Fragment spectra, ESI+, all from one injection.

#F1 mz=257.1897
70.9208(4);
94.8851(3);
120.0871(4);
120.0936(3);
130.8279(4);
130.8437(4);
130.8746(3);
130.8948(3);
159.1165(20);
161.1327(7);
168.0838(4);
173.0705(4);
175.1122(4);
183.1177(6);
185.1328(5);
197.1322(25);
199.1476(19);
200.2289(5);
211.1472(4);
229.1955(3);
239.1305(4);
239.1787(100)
Composition C18H25O+; not identified further. (p = 1.00). Observed at 6.9 min.
Peaks:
- 239.1787 C18H23+ (loss of H2O)
- 211.1472 C16H19+ (loss of C2H6O)
- 199.1476 C15H19+ (loss of C3H6O)
- 197.1322 C15H17+ (loss of C3H8O)
- 185.1328 C14H17+ (loss of C4H8O)
- 161.1327 C12H17+ (loss of C6H8O)
- 159.1165 C12H15+ (loss of C6H10O)
Ranked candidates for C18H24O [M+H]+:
- 0.21 CC12CC=C3C4=C(CCCC4)CCC3C1CCC2=O
- 0.05 CC12CCC3C(C=C4C=CCCC43C)C1CCC2=O
- 0.03 Cc1ccc2c(c1)C1(C)CCCC(C)(C=O)C1CC2
- 0.71 other

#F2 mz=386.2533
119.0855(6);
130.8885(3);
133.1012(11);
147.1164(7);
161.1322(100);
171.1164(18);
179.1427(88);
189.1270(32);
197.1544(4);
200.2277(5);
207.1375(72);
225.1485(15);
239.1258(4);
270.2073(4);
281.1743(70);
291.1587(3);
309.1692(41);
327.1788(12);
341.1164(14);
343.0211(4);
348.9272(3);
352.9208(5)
Composition C20H36NO6+; not identified further. (p = 0.99). Observed at 7.1 min.
Peaks:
- 327.1788 C17H27O6+ (loss of C3H9N)
- 309.1692 C17H25O5+ (loss of C3H11NO)
- 281.1743 C16H25O4+
- 225.1485 C13H21O3+
- 207.1375 C13H19O2+
- 189.1270 C13H17O+
- 179.1427 C12H19O+
- 171.1164 C13H15+
- 161.1322 C12H17+
- 147.1164 C11H15+
- 133.1012 C10H13+
- 119.0855 C9H11+

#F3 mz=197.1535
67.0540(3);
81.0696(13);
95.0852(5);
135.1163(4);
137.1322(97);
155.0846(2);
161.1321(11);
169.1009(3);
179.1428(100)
Composition C12H21O2+; not identified further. (p = 1.00). Observed at 7.2 min.
Peaks:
- 179.1428 C12H19O+ (loss of H2O)
- 161.1321 C12H17+ (loss of 2 H2O)
- 137.1322 C10H17+ (loss of C2H4O2)
- 95.0852 C7H11+
- 81.0696 C6H9+

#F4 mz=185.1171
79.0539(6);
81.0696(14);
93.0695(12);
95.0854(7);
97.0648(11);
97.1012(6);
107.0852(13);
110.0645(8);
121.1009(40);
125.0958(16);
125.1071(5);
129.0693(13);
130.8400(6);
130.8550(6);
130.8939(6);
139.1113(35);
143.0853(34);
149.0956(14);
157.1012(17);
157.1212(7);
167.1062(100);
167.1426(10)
C10H17O3+; most likely C10H16O3 as [M+H]+. No structure assigned. (p = 0.71). Observed at 7.3 min.
Peaks:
- 167.1062 C10H15O2+ (loss of H2O)
- 157.1212 C9H17O2+ (loss of CO)
- 149.0956 C10H13O+ (loss of 2 H2O)
- 139.1113 C9H15O+ (loss of CH2O2)
- 125.0958 C8H13O+ (loss of C2H4O2)
- 121.1009 C9H13+ (loss of CH2O2 + H2O)
- 107.0852 C8H11+ (loss of C2H6O3)
- 97.1012 C7H13+ (loss of C3H4O3)
- 97.0648 C6H9O+ (loss of C4H8O2)
- 95.0854 C7H11+ (loss of C3H6O3)
- 93.0695 C7H9+ (loss of C3H8O3)
- 81.0696 C6H9+
- 79.0539 C6H7+

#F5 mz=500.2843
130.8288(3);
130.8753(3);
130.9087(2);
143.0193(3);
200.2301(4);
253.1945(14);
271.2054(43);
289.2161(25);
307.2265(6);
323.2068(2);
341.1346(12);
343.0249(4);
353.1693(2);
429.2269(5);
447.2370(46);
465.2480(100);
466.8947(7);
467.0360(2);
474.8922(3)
C25H42NO9+; most likely C25H38O9 as [M+NH4]+. No structure assigned. Likely class: Steroids and steroid derivatives. (p = 0.95). Observed at 7.4 min.
Peaks:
- 465.2480 C25H37O8+ (loss of H2O + NH3)
- 447.2370 C25H35O7+ (loss of 2 H2O + NH3)
- 429.2269 C25H33O6+ (loss of H9NO3)
- 307.2265 C19H31O3+
- 289.2161 C19H29O2+
- 271.2054 C19H27O+
- 253.1945 C19H25+
Ranked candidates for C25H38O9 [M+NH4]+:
- 0.29 11-beta-hydroxyandrosterone-3-glucuronide, CC12CC(O)C3C(CCC4CC(OC5OC(C(=O)O)C(O)C(O)C5O)CCC43C)C1CCC2=O
- 0.05 CC12CC(O)C3C(CCC4CC(OC(=O)C(O)C(O)C(O)C(O)C=O)CCC43C)C1CCC2=O
- 0.66 other

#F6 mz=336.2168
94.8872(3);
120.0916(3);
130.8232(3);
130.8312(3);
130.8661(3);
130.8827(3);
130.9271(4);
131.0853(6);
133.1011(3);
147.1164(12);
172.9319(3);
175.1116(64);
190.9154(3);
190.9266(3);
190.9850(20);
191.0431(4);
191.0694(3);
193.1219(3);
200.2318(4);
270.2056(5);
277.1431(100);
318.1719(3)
Composition C19H30NO4+; not identified further. (p = 1.00). Observed at 7.5 min.
Peaks:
- 277.1431 C16H21O4+ (loss of C3H9N)
- 270.2056 C15H28NO3+ (loss of C4H2O)
- 175.1116 C12H15O+
- 147.1164 C11H15+
- 131.0853 C10H11+

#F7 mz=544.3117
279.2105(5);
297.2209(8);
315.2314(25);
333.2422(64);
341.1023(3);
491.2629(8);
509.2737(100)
C27H46NO10+; most likely C27H42O10 as [M+NH4]+. No structure assigned. (p = 0.99). Observed at 7.6 min.
Peaks:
- 509.2737 C27H41O9+ (loss of H2O + NH3)
- 491.2629 C27H39O8+ (loss of 2 H2O + NH3)
- 333.2422 C21H33O3+
- 315.2314 C21H31O2+
- 297.2209 C21H29O+
- 279.2105 C21H27+

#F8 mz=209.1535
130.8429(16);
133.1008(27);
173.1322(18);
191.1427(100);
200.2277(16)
C13H21O2+; most likely C13H20O2 as [M+H]+. No structure assigned. (p = 0.83). Observed at 7.8 min.
Peaks:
- 191.1427 C13H19O+ (loss of H2O)
- 173.1322 C13H17+ (loss of 2 H2O)
- 133.1008 C10H13+ (loss of C3H8O2)

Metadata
Organism: Homo sapiens
Instrument: LTQ Orbitrap
Time: 0 min
Treatment: bilberry (Vaccinium myrtillus) supplement
Method: positive ionization, DDA, LTQ Orbitrap
Material: urine
Data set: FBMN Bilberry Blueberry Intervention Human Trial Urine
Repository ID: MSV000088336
